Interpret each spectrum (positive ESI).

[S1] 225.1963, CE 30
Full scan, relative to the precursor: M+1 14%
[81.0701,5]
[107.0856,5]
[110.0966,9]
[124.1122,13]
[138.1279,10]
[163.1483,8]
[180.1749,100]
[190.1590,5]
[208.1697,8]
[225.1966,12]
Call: Assigned ions: 180.1749 C12H22N+, 138.1279 C9H16N+, 124.1122 C8H14N+, 110.0966 C7H12N+. Ion C13H25N2O+, likely [M+H]+ of C13H24N2O; structure open. RT 32 s.

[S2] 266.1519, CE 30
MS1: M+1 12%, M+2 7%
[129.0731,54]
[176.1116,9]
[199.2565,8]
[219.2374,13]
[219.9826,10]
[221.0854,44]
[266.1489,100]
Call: Not annotated. RT 33 s.

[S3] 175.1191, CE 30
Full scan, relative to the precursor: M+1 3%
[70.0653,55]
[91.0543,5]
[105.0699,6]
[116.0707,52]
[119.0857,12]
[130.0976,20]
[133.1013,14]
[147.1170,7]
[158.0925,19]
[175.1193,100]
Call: Tentative: Arginine (C6H14N4O2, [M+H]+), NC(N)=NCCCC(N)C(=O)O, or a close isomer. RT 33 s.

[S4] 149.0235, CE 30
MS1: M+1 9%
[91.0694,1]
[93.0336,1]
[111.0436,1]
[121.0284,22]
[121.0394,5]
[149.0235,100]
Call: Composition C8H5O3+; not identified further. Possibly formed in the source. RT 33 s.

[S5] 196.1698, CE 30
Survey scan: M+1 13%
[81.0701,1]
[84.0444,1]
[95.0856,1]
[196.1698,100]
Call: Fragments: 95.0856 C7H11+, 84.0444 C4H6NO+, 81.0701 C6H9+. Composition C12H22NO+; not identified further. RT 34 s.

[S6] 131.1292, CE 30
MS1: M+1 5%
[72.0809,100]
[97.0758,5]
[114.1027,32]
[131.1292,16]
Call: Peaks explained: 114.1027 C5H12N3+, 72.0809 C4H10N+. Agmatine, N=C(N)NCCCCN; C5H14N4, [M+H]+. No standard was run. Likely class: Organonitrogen compounds. RT 34 s.
Chance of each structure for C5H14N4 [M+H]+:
  Agmatine, N=C(N)NCCCCN, p=0.93
  not listed, p=0.07

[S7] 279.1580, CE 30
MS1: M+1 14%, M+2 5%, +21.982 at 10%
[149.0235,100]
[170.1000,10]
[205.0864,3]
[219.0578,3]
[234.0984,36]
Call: No confident match or formula. RT 35 s.

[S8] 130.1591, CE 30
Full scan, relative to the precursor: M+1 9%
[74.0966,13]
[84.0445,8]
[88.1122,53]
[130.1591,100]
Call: Fragments: 88.1122 C5H14N+, 74.0966 C4H12N+. Composition C8H20N+; not identified further. Likely class: Organonitrogen compounds. RT 35 s.

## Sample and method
Organism: Arabidopsis thaliana
Acquired on: Thermo Q Exactive HF hybrid Orbitrap
Method: lipidomics, CSH C18, positive mode
Material: plant tissue
Title: Arabidopsis Nit1 knockout metabolomics
Accession: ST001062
